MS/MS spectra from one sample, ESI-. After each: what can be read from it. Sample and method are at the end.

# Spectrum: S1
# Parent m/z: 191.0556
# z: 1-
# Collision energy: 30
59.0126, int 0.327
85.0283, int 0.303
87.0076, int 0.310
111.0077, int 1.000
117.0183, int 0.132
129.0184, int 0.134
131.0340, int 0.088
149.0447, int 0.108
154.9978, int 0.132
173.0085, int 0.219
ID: The ion is C7H11O6-. RT 8.5 min.
Annotated peaks: 59.0126 = C2H3O2-; 85.0283 = C4H5O2-; 87.0076 = C3H3O3-; 111.0077 = C5H3O3- (C2H8O3 lost); 117.0183 = C4H5O4- (C3H6O2 lost); 129.0184 = C5H5O4- (C2H6O2 lost); 131.0340 = C5H7O4- (C2H4O2 lost); 149.0447 = C5H9O5- (C2H2O lost)

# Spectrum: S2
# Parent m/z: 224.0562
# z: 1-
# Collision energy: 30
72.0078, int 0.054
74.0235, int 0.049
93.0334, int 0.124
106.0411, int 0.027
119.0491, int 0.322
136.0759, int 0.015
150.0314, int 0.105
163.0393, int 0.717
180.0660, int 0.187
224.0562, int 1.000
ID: The ion is C10H10NO5-. Class: Carboxylic acids and derivatives. RT 8.5 min.
Annotated peaks: 72.0078 = C2H2NO2-; 74.0235 = C2H4NO2-; 93.0334 = C6H5O-; 119.0491 = C8H7O-; 150.0314 = C8H6O3-•; 163.0393 = C9H7O3- (CH3NO2 lost); 180.0660 = C9H10NO3- (CO2 lost); 224.0562 = precursor

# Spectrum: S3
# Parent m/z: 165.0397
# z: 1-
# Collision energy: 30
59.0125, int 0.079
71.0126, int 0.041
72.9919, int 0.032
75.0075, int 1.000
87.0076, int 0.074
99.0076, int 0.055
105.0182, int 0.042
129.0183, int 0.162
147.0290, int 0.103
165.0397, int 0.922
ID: The ion is C5H9O6-. RT 8.6 min.
Annotated peaks: 59.0125 = C2H3O2-; 71.0126 = C3H3O2- (C2H6O4 lost); 75.0075 = C2H3O3- (C3H6O3 lost); 87.0076 = C3H3O3- (C2H6O3 lost); 99.0076 = C4H3O3- (CH6O3 lost); 105.0182 = C3H5O4- (C2H4O2 lost); 129.0183 = C5H5O4- (2 H2O lost); 147.0290 = C5H7O5- (H2O lost); 165.0397 = precursor

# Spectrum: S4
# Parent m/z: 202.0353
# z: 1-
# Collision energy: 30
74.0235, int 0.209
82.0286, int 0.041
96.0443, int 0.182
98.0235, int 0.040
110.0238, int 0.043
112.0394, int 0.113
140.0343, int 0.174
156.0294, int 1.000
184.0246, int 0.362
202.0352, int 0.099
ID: The ion is C7H8NO6-. RT 8.6 min.
Annotated peaks: 74.0235 = C2H4NO2-; 82.0286 = C4H4NO-; 96.0443 = C5H6NO-; 110.0238 = C5H4NO2- (C2H4O4 lost); 112.0394 = C5H6NO2- (C2H2O4 lost); 140.0343 = C6H6NO3- (CH2O3 lost); 156.0294 = C6H6NO4- (CH2O2 lost); 184.0246 = C7H6NO5- (H2O lost); 202.0352 = precursor

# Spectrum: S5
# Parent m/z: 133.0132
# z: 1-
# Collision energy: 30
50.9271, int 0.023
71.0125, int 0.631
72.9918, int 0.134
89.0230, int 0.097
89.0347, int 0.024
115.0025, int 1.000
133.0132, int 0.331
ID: The ion is C4H5O5-. RT 8.5 min.
Annotated peaks: 71.0125 = C3H3O2- (CH2O3 lost); 72.9918 = C2HO3- (C2H4O2 lost); 89.0230 = C3H5O3- (CO2 lost); 115.0025 = C4H3O4- (H2O lost); 133.0132 = precursor

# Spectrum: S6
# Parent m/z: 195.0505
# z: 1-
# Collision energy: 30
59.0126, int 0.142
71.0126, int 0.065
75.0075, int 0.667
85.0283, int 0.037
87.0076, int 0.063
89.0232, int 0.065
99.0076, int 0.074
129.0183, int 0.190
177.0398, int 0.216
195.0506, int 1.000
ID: [M-H]- of C6H12O7. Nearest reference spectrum Gluconic acid, O=C(O)C(O)C(O)C(O)C(O)CO; the fit is partial, so an isomer is as likely. Regioisomers cannot be ruled out by MS2. RT 8.6 min.
Annotated peaks: 59.0126 = C2H3O2-; 71.0126 = C3H3O2-; 75.0075 = C2H3O3-; 85.0283 = C4H5O2-; 87.0076 = C3H3O3-; 89.0232 = C3H5O3-; 99.0076 = C4H3O3- (C2H8O4 lost); 129.0183 = C5H5O4- (CH6O3 lost); 177.0398 = C6H9O6- (H2O lost); 195.0506 = precursor

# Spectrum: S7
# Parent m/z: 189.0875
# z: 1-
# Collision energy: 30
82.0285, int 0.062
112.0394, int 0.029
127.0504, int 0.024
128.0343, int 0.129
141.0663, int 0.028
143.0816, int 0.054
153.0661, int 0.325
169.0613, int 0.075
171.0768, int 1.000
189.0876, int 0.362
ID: The ion is C7H13N2O4-. RT 8.4 min.
Annotated peaks: 82.0285 = C4H4NO-; 128.0343 = C5H6NO3- (C2H7NO lost); 143.0816 = C6H11N2O2- (CH2O2 lost); 153.0661 = C7H9N2O2- (2 H2O lost); 171.0768 = C7H11N2O3- (H2O lost); 189.0876 = precursor

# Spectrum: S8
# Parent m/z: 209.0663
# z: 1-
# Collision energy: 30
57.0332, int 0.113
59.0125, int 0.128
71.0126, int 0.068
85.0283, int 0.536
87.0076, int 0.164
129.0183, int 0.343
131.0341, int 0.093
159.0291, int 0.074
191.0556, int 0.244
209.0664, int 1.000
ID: Likely formula C7H14O7 ([M-H]-, ion C7H13O7-). RT 8.5 min.
Annotated peaks: 57.0332 = C3H5O-; 59.0125 = C2H3O2-; 71.0126 = C3H3O2-; 85.0283 = C4H5O2-; 87.0076 = C3H3O3-; 129.0183 = C5H5O4- (C2H8O3 lost); 131.0341 = C5H7O4- (C2H6O3 lost); 159.0291 = C6H7O5- (CH6O2 lost); 191.0556 = C7H11O6- (H2O lost); 209.0664 = precursor
Possible structures for C7H14O7 [M-H]- (probability): 12% 2,4,5,6-tetrahydroxy-3-methoxyhexanoic acid, COC(C(O)C(=O)O)C(O)C(O)CO (in silico); 3% COC(CO)C(O)C(O)C(O)C(=O)O (in silico); 85% none of these

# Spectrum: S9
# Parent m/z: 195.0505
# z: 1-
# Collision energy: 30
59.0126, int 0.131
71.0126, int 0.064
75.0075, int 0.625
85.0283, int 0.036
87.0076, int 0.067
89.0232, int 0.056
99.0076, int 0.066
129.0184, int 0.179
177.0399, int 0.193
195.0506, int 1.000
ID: Level 3: C6H12O7 | [M-H]- | Gluconic acid or isomer | O=C(O)C(O)C(O)C(O)C(O)CO Isomers are not excluded. RT 8.6 min.
Annotated peaks: 59.0126 = C2H3O2-; 71.0126 = C3H3O2-; 75.0075 = C2H3O3-; 85.0283 = C4H5O2-; 87.0076 = C3H3O3-; 89.0232 = C3H5O3-; 99.0076 = C4H3O3- (C2H8O4 lost); 129.0184 = C5H5O4- (CH6O3 lost); 177.0399 = C6H9O6- (H2O lost); 195.0506 = precursor

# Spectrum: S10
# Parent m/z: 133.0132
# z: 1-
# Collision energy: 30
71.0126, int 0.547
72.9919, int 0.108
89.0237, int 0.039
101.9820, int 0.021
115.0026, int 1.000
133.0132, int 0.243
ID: The ion is C4H5O5-. RT 8.5 min.
Annotated peaks: 71.0126 = C3H3O2- (CH2O3 lost); 72.9919 = C2HO3- (C2H4O2 lost); 115.0026 = C4H3O4- (H2O lost); 133.0132 = precursor

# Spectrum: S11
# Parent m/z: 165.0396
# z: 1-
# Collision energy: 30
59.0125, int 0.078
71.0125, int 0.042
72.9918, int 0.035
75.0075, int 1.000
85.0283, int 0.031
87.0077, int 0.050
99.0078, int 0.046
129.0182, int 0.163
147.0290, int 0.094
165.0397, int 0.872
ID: The ion is C5H9O6-. Class: Organooxygen compounds. RT 8.5 min.
Annotated peaks: 59.0125 = C2H3O2-; 71.0125 = C3H3O2- (C2H6O4 lost); 75.0075 = C2H3O3- (C3H6O3 lost); 87.0077 = C3H3O3- (C2H6O3 lost); 99.0078 = C4H3O3- (CH6O3 lost); 129.0182 = C5H5O4- (2 H2O lost); 147.0290 = C5H7O5- (H2O lost); 165.0397 = precursor

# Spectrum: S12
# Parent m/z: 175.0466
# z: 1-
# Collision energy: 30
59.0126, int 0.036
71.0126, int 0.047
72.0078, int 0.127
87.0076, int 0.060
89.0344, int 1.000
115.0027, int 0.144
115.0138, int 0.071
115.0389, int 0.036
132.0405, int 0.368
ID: Allantoic acid, NC(=O)NC(NC(N)=O)C(=O)O; C4H8N4O4, [M-H]-. No standard was run. RT 8.6 min.
Annotated peaks: 72.0078 = C2H2NO2-; 89.0344 = C2H5N2O2- (C2H2N2O2 lost); 115.0138 = C3H3N2O3- (CH4N2O lost); 132.0405 = C3H6N3O3- (HNCO lost)
Possible structures for C4H8N4O4 [M-H]- (probability): 90% Allantoic acid, NC(=O)NC(NC(N)=O)C(=O)O; 10% none of these

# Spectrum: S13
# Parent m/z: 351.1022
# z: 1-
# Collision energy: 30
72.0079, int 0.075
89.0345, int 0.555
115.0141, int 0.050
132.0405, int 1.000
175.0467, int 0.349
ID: The ion is C8H15N8O8-. Class: Carboxylic acids and derivatives. RT 8.6 min.
Annotated peaks: 72.0079 = C2H2NO2-; 89.0345 = C2H5N2O2-; 115.0141 = C3H3N2O3-; 132.0405 = C3H6N3O3-

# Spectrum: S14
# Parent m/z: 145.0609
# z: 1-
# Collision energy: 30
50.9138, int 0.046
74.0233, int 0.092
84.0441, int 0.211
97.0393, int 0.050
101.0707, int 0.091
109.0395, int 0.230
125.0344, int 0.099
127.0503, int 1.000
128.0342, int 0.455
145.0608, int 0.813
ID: Level 2: Glutamine | C5H10N2O3 | [M-H]- | N=C(O)CCC(N)C(=O)O The isomer Ala-gly (CC(N)C(=O)NCC(=O)O) fits about as well. RT 8.6 min.
Annotated peaks: 74.0233 = C2H4NO2- (C3H5NO lost); 84.0441 = C4H6NO- (CH3NO2 lost); 101.0707 = C4H9N2O- (CO2 lost); 109.0395 = C5H5N2O- (2 H2O lost); 127.0503 = C5H7N2O2- (H2O lost); 128.0342 = C5H6NO3- (NH3 lost); 145.0608 = precursor

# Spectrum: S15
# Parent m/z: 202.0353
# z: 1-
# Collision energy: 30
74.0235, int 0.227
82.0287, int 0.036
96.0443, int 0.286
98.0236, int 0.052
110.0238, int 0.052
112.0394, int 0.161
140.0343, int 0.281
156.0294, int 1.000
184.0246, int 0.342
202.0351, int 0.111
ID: The ion is C7H8NO6-. Class: Carboxylic acids and derivatives. RT 8.4 min.
Annotated peaks: 74.0235 = C2H4NO2-; 96.0443 = C5H6NO-; 98.0236 = C4H4NO2-; 110.0238 = C5H4NO2- (C2H4O4 lost); 112.0394 = C5H6NO2- (C2H2O4 lost); 140.0343 = C6H6NO3- (CH2O3 lost); 156.0294 = C6H6NO4- (CH2O2 lost); 184.0246 = C7H6NO5- (H2O lost); 202.0351 = precursor

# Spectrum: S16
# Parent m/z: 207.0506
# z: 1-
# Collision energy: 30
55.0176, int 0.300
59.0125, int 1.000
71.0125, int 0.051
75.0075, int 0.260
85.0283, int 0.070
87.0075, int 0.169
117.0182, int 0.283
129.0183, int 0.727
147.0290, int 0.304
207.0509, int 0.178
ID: The ion is C7H11O7-. RT 8.6 min.
Annotated peaks: 55.0176 = C3H3O-; 59.0125 = C2H3O2-; 71.0125 = C3H3O2-; 75.0075 = C2H3O3-; 85.0283 = C4H5O2-; 87.0075 = C3H3O3-; 117.0182 = C4H5O4- (C3H6O3 lost); 129.0183 = C5H5O4- (C2H6O3 lost); 147.0290 = C5H7O5- (C2H4O2 lost); 207.0509 = precursor

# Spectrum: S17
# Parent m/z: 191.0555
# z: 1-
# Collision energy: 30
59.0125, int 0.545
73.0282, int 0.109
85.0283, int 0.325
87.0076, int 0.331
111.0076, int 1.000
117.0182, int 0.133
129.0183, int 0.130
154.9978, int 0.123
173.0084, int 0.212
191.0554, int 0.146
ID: The ion is C7H11O6-. RT 8.5 min.
Annotated peaks: 59.0125 = C2H3O2-; 73.0282 = C3H5O2-; 85.0283 = C4H5O2-; 87.0076 = C3H3O3-; 111.0076 = C5H3O3- (C2H8O3 lost); 117.0182 = C4H5O4- (C3H6O2 lost); 129.0183 = C5H5O4- (C2H6O2 lost); 191.0554 = precursor

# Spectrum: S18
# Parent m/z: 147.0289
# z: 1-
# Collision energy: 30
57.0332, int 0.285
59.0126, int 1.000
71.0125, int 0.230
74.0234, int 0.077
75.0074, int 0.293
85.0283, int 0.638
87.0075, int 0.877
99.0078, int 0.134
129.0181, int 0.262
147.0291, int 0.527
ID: The ion is C5H7O5-. RT 8.5 min.
Annotated peaks: 57.0332 = C3H5O- (C2H2O4 lost); 59.0126 = C2H3O2- (C3H4O3 lost); 71.0125 = C3H3O2- (C2H4O3 lost); 75.0074 = C2H3O3- (C3H4O2 lost); 85.0283 = C4H5O2- (CH2O3 lost); 87.0075 = C3H3O3- (C2H4O2 lost); 99.0078 = C4H3O3- (CH4O2 lost); 129.0181 = C5H5O4- (H2O lost); 147.0291 = precursor

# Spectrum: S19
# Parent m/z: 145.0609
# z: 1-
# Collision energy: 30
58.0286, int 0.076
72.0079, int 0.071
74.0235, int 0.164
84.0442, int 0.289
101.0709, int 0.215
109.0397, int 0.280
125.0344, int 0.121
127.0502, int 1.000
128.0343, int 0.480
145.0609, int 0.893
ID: Neutral formula C5H10N2O3 ([M-H]-); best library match Glutamine, SMILES N=C(O)CCC(N)C(=O)O. Ambiguous: Ala-gly (CC(N)C(=O)NCC(=O)O) fits too. RT 8.4 min.
Annotated peaks: 58.0286 = C2H4NO- (C3H5NO2 lost); 72.0079 = C2H2NO2- (C3H7NO lost); 74.0235 = C2H4NO2- (C3H5NO lost); 84.0442 = C4H6NO- (CH3NO2 lost); 101.0709 = C4H9N2O- (CO2 lost); 109.0397 = C5H5N2O- (2 H2O lost); 127.0502 = C5H7N2O2- (H2O lost); 128.0343 = C5H6NO3- (NH3 lost); 145.0609 = precursor

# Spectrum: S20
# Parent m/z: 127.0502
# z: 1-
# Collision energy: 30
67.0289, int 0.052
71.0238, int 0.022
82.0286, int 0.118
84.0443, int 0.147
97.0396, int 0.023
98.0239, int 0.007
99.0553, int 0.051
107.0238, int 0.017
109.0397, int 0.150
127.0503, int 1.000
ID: The ion is C5H7N2O2-. RT 8.5 min.
Annotated peaks: 67.0289 = C3H3N2- (C2H4O2 lost); 71.0238 = C2H3N2O- (C3H4O lost); 82.0286 = C4H4NO- (CH3NO lost); 84.0443 = C4H6NO- (HNCO lost); 97.0396 = C4H5N2O- (CH2O lost); 98.0239 = C4H4NO2- (CH3N lost); 99.0553 = C4H7N2O- (CO lost); 109.0397 = C5H5N2O- (H2O lost); 127.0503 = precursor

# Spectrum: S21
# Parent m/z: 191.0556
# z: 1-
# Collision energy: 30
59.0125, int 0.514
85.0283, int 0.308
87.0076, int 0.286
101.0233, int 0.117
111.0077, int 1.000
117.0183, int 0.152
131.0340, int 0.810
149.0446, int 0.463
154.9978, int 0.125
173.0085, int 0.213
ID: The ion is C7H11O6-. RT 8.6 min.
Annotated peaks: 59.0125 = C2H3O2-; 85.0283 = C4H5O2-; 87.0076 = C3H3O3-; 101.0233 = C4H5O3- (C3H6O3 lost); 111.0077 = C5H3O3- (C2H8O3 lost); 117.0183 = C4H5O4- (C3H6O2 lost); 131.0340 = C5H7O4- (C2H4O2 lost); 149.0446 = C5H9O5- (C2H2O lost)

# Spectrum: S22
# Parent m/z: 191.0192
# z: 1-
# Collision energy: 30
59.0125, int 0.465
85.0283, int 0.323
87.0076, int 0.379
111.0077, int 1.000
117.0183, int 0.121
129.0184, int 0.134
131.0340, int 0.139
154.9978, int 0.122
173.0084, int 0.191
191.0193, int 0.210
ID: Likely formula C6H8O7 ([M-H]-, ion C6H7O7-). RT 8.5 min.
Annotated peaks: 59.0125 = C2H3O2-; 85.0283 = C4H5O2-; 87.0076 = C3H3O3-; 111.0077 = C5H3O3- (CH4O4 lost); 117.0183 = C4H5O4- (C2H2O3 lost); 129.0184 = C5H5O4- (CH2O3 lost); 173.0084 = C6H5O6- (H2O lost); 191.0193 = precursor
Possible structures for C6H8O7 [M-H]- (probability): 44% Citric acid, O=C(O)CC(O)(CC(=O)O)C(=O)O; 8% Isocitric acid, O=C(O)CC(C(=O)O)C(O)C(=O)O; 7% 2,3,4,5-tetrahydroxy-6-oxohex-2-enoic acid, O=CC(O)C(O)C(O)=C(O)C(=O)O; 41% none of these

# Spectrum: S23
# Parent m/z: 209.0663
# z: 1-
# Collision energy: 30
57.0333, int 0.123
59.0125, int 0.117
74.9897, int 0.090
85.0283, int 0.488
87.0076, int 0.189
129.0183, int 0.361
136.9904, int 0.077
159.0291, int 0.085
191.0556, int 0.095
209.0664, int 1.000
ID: The ion is C7H13O7-. RT 8.6 min.
Annotated peaks: 57.0333 = C3H5O-; 59.0125 = C2H3O2-; 85.0283 = C4H5O2-; 87.0076 = C3H3O3-; 129.0183 = C5H5O4- (C2H8O3 lost); 159.0291 = C6H7O5- (CH6O2 lost); 191.0556 = C7H11O6- (H2O lost); 209.0664 = precursor

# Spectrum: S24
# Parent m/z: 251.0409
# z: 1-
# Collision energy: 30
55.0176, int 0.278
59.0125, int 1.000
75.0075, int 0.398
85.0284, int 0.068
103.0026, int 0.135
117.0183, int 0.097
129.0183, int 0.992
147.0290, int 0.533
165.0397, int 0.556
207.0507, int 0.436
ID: Likely formula C8H12O9 ([M-H]-, ion C8H11O9-). RT 8.5 min.
Annotated peaks: 55.0176 = C3H3O-; 59.0125 = C2H3O2-; 75.0075 = C2H3O3-; 85.0284 = C4H5O2-; 103.0026 = C3H3O4-; 117.0183 = C4H5O4-; 129.0183 = C5H5O4-; 147.0290 = C5H7O5-; 165.0397 = C5H9O6- (C3H2O3 lost); 207.0507 = C7H11O7- (CO2 lost)

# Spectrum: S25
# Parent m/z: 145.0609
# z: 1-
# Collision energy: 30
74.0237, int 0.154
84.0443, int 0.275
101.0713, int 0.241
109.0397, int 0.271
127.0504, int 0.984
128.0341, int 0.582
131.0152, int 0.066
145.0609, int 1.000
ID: Glutamine, C5H10N2O3, [M-H]-, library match (level 2). SMILES OC(=N)CCC(N)C(=O)O. Class: Organic acids and derivatives > Carboxylic acids and derivatives. RT 8.6 min.
Annotated peaks: 74.0237 = C2H4NO2- glycinate; 84.0443 = C4H6NO- (CH3NO2 lost); 101.0713 = C4H9N2O- (CO2 lost); 109.0397 = C5H5N2O- (2 H2O lost); 127.0504 = C5H7N2O2- (H2O lost); 128.0341 = C5H6NO3- (NH3 lost); 145.0609 = precursor

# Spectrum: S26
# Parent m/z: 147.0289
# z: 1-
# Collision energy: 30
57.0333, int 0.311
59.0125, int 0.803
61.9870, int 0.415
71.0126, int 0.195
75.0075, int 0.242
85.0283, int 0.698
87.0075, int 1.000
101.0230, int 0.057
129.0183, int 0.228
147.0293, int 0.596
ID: The ion is C5H7O5-. RT 8.4 min.
Annotated peaks: 57.0333 = C3H5O- (C2H2O4 lost); 59.0125 = C2H3O2- (C3H4O3 lost); 71.0126 = C3H3O2- (C2H4O3 lost); 75.0075 = C2H3O3- (C3H4O2 lost); 85.0283 = C4H5O2- (CH2O3 lost); 87.0075 = C3H3O3- (C2H4O2 lost); 101.0230 = C4H5O3- (CH2O2 lost); 129.0183 = C5H5O4- (H2O lost); 147.0293 = precursor

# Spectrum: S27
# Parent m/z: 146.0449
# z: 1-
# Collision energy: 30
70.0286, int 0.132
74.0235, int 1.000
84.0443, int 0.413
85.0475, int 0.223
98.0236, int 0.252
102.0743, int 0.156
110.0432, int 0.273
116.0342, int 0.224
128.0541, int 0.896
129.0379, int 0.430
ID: The ion is C5H8NO4-. Class: Carboxylic acids and derivatives. RT 8.5 min.
Annotated peaks: 70.0286 = C3H4NO- (C2H4O3 lost); 74.0235 = C2H4NO2- (C3H4O2 lost); 84.0443 = C4H6NO- (CH2O3 lost); 98.0236 = C4H4NO2- (CH4O2 lost); 116.0342 = C4H6NO3- (CH2O lost)

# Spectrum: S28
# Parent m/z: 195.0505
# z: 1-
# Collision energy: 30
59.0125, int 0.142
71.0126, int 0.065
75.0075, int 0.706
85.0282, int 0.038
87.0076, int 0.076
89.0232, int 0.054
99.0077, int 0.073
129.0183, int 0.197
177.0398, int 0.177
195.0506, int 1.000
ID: Formula C6H12O7, ion [M-H]-. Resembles Gluconic acid (O=C(O)C(O)C(O)C(O)C(O)CO) but not peak for peak; possibly an isomer. Stereochemistry is not determined. Class: Organooxygen compounds. RT 8.5 min.
Annotated peaks: 59.0125 = C2H3O2-; 71.0126 = C3H3O2-; 75.0075 = C2H3O3-; 85.0282 = C4H5O2-; 87.0076 = C3H3O3-; 89.0232 = C3H5O3-; 99.0077 = C4H3O3- (C2H8O4 lost); 129.0183 = C5H5O4- (CH6O3 lost); 177.0398 = C6H9O6- (H2O lost); 195.0506 = precursor

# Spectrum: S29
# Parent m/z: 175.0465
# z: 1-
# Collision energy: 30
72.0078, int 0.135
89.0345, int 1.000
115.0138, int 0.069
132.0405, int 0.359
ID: Allantoic acid, NC(=O)NC(NC(N)=O)C(=O)O; C4H8N4O4, [M-H]-. No standard was run. Class: Carboxylic acids and derivatives. RT 8.5 min.
Annotated peaks: 72.0078 = C2H2NO2-; 89.0345 = C2H5N2O2- (C2H2N2O2 lost); 115.0138 = C3H3N2O3- (CH4N2O lost); 132.0405 = C3H6N3O3- (HNCO lost)
Possible structures for C4H8N4O4 [M-H]- (probability): 91% Allantoic acid, NC(=O)NC(NC(N)=O)C(=O)O; 9% none of these

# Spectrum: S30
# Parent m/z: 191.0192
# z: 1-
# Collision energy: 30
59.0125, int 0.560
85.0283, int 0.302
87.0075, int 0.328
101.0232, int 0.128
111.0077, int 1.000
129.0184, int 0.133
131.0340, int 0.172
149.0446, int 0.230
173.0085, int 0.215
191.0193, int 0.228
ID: Likely formula C6H8O7 ([M-H]-, ion C6H7O7-). RT 8.5 min.
Annotated peaks: 59.0125 = C2H3O2-; 85.0283 = C4H5O2-; 87.0075 = C3H3O3-; 101.0232 = C4H5O3- (C2H2O4 lost); 111.0077 = C5H3O3- (CH4O4 lost); 129.0184 = C5H5O4- (CH2O3 lost); 173.0085 = C6H5O6- (H2O lost); 191.0193 = precursor
Possible structures for C6H8O7 [M-H]- (probability): 44% Citric acid, O=C(O)CC(O)(CC(=O)O)C(=O)O; 8% Isocitric acid, O=C(O)CC(C(=O)O)C(O)C(=O)O; 7% 2,3,4,5-tetrahydroxy-6-oxohex-2-enoic acid, O=CC(O)C(O)C(O)=C(O)C(=O)O; 41% none of these

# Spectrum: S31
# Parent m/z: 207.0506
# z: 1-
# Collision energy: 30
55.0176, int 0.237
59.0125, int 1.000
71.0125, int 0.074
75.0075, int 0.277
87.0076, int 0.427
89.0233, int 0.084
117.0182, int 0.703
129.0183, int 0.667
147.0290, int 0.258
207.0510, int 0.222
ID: The ion is C7H11O7-. RT 8.5 min.
Annotated peaks: 55.0176 = C3H3O-; 59.0125 = C2H3O2-; 71.0125 = C3H3O2-; 75.0075 = C2H3O3-; 87.0076 = C3H3O3-; 89.0233 = C3H5O3-; 117.0182 = C4H5O4- (C3H6O3 lost); 129.0183 = C5H5O4- (C2H6O3 lost); 147.0290 = C5H7O5- (C2H4O2 lost); 207.0510 = precursor

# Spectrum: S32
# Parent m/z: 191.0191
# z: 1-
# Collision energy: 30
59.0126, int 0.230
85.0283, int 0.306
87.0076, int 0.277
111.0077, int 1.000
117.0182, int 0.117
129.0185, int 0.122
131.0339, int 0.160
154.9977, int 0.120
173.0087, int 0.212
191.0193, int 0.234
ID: Likely formula C6H8O7 ([M-H]-, ion C6H7O7-). RT 8.6 min.
Annotated peaks: 59.0126 = C2H3O2-; 85.0283 = C4H5O2-; 87.0076 = C3H3O3-; 111.0077 = C5H3O3- (CH4O4 lost); 117.0182 = C4H5O4- (C2H2O3 lost); 129.0185 = C5H5O4- (CH2O3 lost); 173.0087 = C6H5O6- (H2O lost); 191.0193 = precursor
Possible structures for C6H8O7 [M-H]- (probability): 44% Citric acid, O=C(O)CC(O)(CC(=O)O)C(=O)O; 8% Isocitric acid, O=C(O)CC(C(=O)O)C(O)C(=O)O; 7% 2,3,4,5-tetrahydroxy-6-oxohex-2-enoic acid, O=CC(O)C(O)C(O)=C(O)C(=O)O; 41% none of these

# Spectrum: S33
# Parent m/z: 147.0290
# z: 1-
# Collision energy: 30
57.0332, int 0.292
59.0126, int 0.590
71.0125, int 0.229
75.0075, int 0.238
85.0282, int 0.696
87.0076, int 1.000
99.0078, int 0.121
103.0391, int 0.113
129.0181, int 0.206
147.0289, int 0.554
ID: The ion is C5H7O5-. RT 8.6 min.
Annotated peaks: 57.0332 = C3H5O- (C2H2O4 lost); 59.0126 = C2H3O2- (C3H4O3 lost); 71.0125 = C3H3O2- (C2H4O3 lost); 75.0075 = C2H3O3- (C3H4O2 lost); 85.0282 = C4H5O2- (CH2O3 lost); 87.0076 = C3H3O3- (C2H4O2 lost); 99.0078 = C4H3O3- (CH4O2 lost); 103.0391 = C4H7O3- (CO2 lost); 129.0181 = C5H5O4- (H2O lost); 147.0289 = precursor

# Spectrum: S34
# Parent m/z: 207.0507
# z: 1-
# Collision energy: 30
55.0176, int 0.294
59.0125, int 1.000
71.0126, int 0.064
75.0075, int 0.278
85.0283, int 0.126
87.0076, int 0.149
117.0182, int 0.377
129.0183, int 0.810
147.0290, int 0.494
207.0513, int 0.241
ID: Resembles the [M+HCOO]- spectrum of Ribono-1,4-lactone (O=C1OC(CO)C(O)C1O, m/z 193.0354); the precursor differs by +CH2. That gives C6H10O5 ([M+HCOO]-). The formula is firmer than the structure. RT 8.6 min.
Annotated peaks: 59.0125 = C2H3O2-; 71.0126 = C3H3O2-; 75.0075 = C2H3O3-; 85.0283 = C4H5O2-; 129.0183 = C5H5O4- (C2H6O3 lost); 147.0290 = C5H7O5- (C2H4O2 lost); 207.0513 = precursor

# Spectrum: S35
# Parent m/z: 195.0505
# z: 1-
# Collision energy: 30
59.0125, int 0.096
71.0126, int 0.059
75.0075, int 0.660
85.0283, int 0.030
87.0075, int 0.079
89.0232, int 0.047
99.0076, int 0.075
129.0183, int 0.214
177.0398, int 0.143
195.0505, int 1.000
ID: Level 3: C6H12O7 | [M-H]- | Gluconic acid or isomer | O=C(O)C(O)C(O)C(O)C(O)CO. RT 8.5 min.
Annotated peaks: 59.0125 = C2H3O2-; 71.0126 = C3H3O2-; 75.0075 = C2H3O3-; 85.0283 = C4H5O2-; 87.0075 = C3H3O3-; 89.0232 = C3H5O3-; 99.0076 = C4H3O3- (C2H8O4 lost); 129.0183 = C5H5O4- (CH6O3 lost); 177.0398 = C6H9O6- (H2O lost); 195.0505 = precursor

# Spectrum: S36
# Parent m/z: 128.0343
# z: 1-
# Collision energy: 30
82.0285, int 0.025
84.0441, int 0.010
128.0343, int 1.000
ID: The ion is C5H6NO3-. Class: Carboxylic acids and derivatives. RT 8.6 min.
Annotated peaks: 82.0285 = C4H4NO- (CH2O2 lost); 84.0441 = C4H6NO- (CO2 lost); 128.0343 = precursor

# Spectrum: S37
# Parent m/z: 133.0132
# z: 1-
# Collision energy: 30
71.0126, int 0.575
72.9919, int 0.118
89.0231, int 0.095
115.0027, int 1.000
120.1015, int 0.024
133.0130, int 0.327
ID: The ion is C4H5O5-. RT 8.6 min.
Annotated peaks: 71.0126 = C3H3O2- (CH2O3 lost); 72.9919 = C2HO3- (C2H4O2 lost); 89.0231 = C3H5O3- (CO2 lost); 115.0027 = C4H3O4- (H2O lost); 133.0130 = precursor

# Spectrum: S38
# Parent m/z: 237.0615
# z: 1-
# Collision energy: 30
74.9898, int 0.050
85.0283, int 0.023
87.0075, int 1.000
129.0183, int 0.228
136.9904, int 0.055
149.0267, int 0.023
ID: The ion is C8H13O8-. RT 8.6 min.
Annotated peaks: 87.0075 = C3H3O3-; 129.0183 = C5H5O4-

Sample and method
Organism or sample type: Arabidopsis thaliana
MS platform: Thermo Q Exactive HF hybrid Orbitrap
Sample: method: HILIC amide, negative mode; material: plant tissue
Project: Arabidopsis Nit1 knockout metabolomics
